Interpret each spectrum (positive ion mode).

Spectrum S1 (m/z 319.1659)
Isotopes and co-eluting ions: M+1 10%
[166.0865, 100](C9H12NO2+ loss of C8H11NO2) [194.0817, 71](C10H12NO3+ loss of C7H11NO) [148.0760, 71](C9H10NO+ loss of C8H13NO3) [273.1605, 38](C16H21N2O2+ loss of CH2O2) [301.1547, 26](C17H21N2O3+ loss of H2O) [319.1696, 23](precursor) [126.0916, 16](C7H12NO+ loss of C10H11NO3) [291.1719, 7](C16H23N2O3+ loss of CO) [253.1503, 4] [231.1514, 3] [132.0812, 3] [259.1439, 3] [149.0836, 3] [198.9344, 3]
Interpretation: Likely formula C17H22N2O4 ([M+H]+, ion C17H23N2O4+). Observed at 2.6 min. Collision energy 30.

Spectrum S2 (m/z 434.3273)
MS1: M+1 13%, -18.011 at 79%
[416.3177, 100](C26H42NO3+ loss of H2O) [155.0109, 55] [76.0396, 46](C2H6NO2+) [323.2732, 45](C24H35+ loss of C2H9NO4) [341.2839, 22](C24H37O+ loss of C2H7NO3) [263.2389, 13] [95.0854, 10](C7H11+)
Interpretation: [M+H]+ of C26H43NO4: Glycolithocholic acid, CC(CCC(=O)NCC(=O)O)C1CCC2C3CCC4CC(O)CCC4(C)C3CCC12C, or an isomer much like it. Observed at 2.6 min. Collision energy 30.
Structure candidates for C26H43NO4 [M+H]+, most likely first: Glycolithocholic acid, CC(CCC(=O)NCC(=O)O)C1CCC2C3CCC4CC(O)CCC4(C)C3CCC12C, p=0.38; CC(CC(O)C(=O)NCC(=O)O)C1CCC2C3CCC4CCCCC4(C)C3CCC12C, p=0.03; something else, p=0.59

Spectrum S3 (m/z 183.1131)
[124.0760, 100](C7H10NO+ loss of C2H5NO) [100.0759, 61](C5H10NO+ loss of C4H5NO) [183.1135, 25](precursor) [141.1023, 24](C7H13N2O+ loss of C2H2O) [123.0919, 19](C7H11N2+ loss of C2H4O2) [155.9750, 18] [177.9568, 11] [98.0603, 10](C5H8NO+ loss of C4H7NO) [132.9593, 9] [123.0811, 4](C8H11O+ loss of CH4N2O) [131.9751, 3] [56.0498, 3] [74.0046, 3] [95.0496, 3]
Interpretation: Composition C9H15N2O2+; not identified further. Observed at 2.6 min. Collision energy 30.
Structure candidates for C9H14N2O2 [M+H]+, most likely first: CC(=O)NCCCN1CC=CC1=O (in silico), p=0.09; CC#CC(=O)NCCCNC(C)=O (in silico), p=0.04; something else, p=0.87

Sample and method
Sample origin: Homo sapiens
Acquired on: Thermo Q Exactive Plus Orbitrap
Run details: material: jejunum lumen supernatant; time: time point 16; method: HILIC, positive mode; factor: Time point 16
Title: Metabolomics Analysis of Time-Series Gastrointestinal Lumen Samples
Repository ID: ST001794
